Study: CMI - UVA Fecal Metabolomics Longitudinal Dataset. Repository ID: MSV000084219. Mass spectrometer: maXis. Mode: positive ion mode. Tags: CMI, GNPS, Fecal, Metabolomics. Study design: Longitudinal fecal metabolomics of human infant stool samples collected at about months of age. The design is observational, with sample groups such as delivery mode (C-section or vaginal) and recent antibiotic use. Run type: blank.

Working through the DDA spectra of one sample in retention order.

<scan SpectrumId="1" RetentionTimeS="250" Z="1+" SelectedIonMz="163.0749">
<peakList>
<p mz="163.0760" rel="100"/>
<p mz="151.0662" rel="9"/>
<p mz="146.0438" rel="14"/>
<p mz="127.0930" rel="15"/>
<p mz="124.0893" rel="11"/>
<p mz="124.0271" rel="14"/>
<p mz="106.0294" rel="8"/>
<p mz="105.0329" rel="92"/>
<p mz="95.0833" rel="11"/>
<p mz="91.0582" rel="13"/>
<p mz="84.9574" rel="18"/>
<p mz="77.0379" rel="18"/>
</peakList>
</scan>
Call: Composition C10H11O2+; not identified further. Possibly formed in the source.

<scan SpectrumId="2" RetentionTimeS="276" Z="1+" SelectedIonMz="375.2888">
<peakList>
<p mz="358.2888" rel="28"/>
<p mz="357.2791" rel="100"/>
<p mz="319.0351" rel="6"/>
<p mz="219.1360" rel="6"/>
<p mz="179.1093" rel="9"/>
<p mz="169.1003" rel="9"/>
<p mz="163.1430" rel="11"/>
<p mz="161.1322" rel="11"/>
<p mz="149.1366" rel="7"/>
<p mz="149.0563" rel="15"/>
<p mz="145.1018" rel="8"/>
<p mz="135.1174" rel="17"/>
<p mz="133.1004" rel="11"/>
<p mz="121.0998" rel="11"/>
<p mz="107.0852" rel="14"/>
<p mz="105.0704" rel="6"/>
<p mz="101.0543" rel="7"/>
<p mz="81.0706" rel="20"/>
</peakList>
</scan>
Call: Composition C24H39O3+; not identified further. Likely class: Steroids and steroid derivatives.

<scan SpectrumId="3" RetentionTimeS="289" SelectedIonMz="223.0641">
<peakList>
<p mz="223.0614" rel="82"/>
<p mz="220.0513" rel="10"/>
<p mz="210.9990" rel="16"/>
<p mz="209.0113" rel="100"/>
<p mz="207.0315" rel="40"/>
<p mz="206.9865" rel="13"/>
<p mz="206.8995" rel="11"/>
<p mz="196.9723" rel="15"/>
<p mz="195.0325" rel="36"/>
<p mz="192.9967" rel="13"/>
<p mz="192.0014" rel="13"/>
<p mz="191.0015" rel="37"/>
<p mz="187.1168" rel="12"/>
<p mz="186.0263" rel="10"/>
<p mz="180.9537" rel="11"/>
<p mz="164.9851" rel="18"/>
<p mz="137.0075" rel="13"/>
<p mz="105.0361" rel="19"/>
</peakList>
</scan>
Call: No confident match or formula.

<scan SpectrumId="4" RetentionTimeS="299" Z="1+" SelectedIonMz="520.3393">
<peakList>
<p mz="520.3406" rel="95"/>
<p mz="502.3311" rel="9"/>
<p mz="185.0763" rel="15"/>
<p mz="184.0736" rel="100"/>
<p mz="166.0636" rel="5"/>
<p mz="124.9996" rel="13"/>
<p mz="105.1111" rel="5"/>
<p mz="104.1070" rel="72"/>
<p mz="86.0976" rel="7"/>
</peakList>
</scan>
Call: lysophosphatidylcholine; LPC 18:2; C26H50NO7P; [M+H]+.

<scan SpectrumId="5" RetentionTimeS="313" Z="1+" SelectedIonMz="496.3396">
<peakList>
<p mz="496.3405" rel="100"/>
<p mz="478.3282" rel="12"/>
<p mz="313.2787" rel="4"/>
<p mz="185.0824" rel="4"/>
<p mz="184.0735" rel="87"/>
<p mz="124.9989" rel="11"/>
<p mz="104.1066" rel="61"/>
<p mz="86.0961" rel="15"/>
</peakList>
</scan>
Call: lysophosphatidylcholine; LPC 16:0; C24H50NO7P; [M+H]+.

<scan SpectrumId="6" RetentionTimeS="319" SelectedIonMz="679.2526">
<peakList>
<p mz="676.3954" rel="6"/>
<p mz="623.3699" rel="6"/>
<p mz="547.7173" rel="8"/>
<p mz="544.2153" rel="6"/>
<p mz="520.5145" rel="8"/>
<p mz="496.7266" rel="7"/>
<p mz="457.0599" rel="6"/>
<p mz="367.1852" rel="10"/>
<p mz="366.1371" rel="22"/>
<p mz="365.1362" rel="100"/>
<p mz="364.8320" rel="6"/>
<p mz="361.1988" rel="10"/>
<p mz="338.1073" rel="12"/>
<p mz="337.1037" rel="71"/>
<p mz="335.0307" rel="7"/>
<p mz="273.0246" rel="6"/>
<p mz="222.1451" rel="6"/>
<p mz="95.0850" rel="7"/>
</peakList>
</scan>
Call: Not annotated.

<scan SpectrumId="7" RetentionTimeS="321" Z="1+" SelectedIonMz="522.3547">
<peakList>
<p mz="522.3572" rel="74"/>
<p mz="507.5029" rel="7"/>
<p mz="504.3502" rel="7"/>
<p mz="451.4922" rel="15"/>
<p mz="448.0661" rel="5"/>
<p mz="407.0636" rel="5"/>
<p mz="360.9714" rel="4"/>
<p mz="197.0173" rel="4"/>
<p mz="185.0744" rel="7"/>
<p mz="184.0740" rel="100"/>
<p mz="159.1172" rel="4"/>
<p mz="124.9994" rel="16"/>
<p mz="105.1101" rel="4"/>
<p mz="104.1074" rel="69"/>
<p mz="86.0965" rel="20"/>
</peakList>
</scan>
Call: Lipid: LPC 18:1 (C26H52NO7P, [M+H]+).

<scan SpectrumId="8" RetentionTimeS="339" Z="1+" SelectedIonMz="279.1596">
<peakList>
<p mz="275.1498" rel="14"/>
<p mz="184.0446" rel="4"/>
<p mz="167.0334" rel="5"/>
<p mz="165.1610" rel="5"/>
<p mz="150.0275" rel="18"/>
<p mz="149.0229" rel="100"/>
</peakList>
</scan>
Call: Likely formula C16H22O4 ([M+H]+, ion C16H23O4+). Likely class: Benzene and substituted derivatives.
Candidates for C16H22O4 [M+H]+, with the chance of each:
Octyl hydrogen phthalate, CCCCCCCCOC(=O)c1ccccc1C(=O)O, p=0.10
Diisobutyl phthalate, CC(C)COC(=O)c1ccccc1C(=O)OCC(C)C, p=0.07
Dibutyl phthalate, CCCCOC(=O)c1ccccc1C(=O)OCCCC, p=0.04
something else, p=0.79

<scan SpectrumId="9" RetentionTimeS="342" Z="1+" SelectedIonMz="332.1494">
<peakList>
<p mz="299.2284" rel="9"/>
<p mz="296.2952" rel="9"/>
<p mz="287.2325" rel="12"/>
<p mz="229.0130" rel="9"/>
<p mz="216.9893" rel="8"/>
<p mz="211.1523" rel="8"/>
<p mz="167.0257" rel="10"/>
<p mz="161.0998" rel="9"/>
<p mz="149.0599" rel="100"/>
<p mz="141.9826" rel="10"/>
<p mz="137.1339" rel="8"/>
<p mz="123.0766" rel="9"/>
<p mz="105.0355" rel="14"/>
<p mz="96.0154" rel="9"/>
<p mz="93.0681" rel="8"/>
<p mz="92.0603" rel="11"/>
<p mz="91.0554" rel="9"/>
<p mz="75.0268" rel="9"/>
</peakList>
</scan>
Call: Composition C18H22NO5+; not identified further.

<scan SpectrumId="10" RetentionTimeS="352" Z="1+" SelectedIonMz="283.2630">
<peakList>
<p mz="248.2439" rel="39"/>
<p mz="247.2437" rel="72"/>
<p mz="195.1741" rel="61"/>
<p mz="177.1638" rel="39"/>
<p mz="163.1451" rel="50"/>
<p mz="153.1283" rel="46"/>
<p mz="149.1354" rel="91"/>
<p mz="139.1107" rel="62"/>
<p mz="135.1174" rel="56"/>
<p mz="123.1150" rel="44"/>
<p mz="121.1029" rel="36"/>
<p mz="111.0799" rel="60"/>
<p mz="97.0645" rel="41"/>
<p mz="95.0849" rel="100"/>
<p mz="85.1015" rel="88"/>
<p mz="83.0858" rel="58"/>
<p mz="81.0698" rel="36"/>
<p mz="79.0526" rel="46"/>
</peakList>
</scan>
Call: Composition C18H35O2+; not identified further.

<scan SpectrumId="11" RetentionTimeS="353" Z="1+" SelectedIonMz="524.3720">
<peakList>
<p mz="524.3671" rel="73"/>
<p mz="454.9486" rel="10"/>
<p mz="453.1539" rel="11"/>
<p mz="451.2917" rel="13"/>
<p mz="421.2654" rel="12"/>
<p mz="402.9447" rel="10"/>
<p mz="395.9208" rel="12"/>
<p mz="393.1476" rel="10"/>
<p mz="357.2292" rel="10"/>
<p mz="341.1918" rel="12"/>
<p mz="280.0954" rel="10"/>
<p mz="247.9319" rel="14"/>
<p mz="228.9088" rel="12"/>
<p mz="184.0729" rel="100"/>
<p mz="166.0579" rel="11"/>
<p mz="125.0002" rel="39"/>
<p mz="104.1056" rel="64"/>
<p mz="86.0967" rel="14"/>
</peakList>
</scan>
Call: lysophosphatidylcholine; LPC 18:0; C26H54NO7P; [M+H]+.

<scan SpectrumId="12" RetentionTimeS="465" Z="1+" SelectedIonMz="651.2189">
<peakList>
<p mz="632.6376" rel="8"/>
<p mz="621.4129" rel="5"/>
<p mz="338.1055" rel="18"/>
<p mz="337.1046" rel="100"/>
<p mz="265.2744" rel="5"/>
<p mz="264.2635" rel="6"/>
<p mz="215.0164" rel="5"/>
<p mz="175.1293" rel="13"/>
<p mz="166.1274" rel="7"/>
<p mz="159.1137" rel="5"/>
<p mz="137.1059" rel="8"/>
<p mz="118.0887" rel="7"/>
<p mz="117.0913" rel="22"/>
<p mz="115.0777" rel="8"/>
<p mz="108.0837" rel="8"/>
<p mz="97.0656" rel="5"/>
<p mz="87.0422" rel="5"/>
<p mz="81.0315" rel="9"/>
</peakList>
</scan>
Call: Composition C36H36NaO10+; not identified further.

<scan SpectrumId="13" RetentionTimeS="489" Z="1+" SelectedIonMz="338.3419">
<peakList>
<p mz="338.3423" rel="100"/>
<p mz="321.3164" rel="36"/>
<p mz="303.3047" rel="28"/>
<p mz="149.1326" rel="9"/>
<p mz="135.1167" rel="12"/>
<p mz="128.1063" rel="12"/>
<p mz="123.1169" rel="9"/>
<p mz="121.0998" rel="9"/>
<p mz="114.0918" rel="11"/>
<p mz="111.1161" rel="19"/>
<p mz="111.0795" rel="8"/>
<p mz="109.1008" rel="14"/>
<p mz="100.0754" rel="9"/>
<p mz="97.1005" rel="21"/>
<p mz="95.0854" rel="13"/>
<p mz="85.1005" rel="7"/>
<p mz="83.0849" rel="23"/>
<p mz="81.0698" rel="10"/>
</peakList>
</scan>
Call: FA 22:1 amide, C22H43NO, [M+H]+ (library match). Class: fatty acid amide.
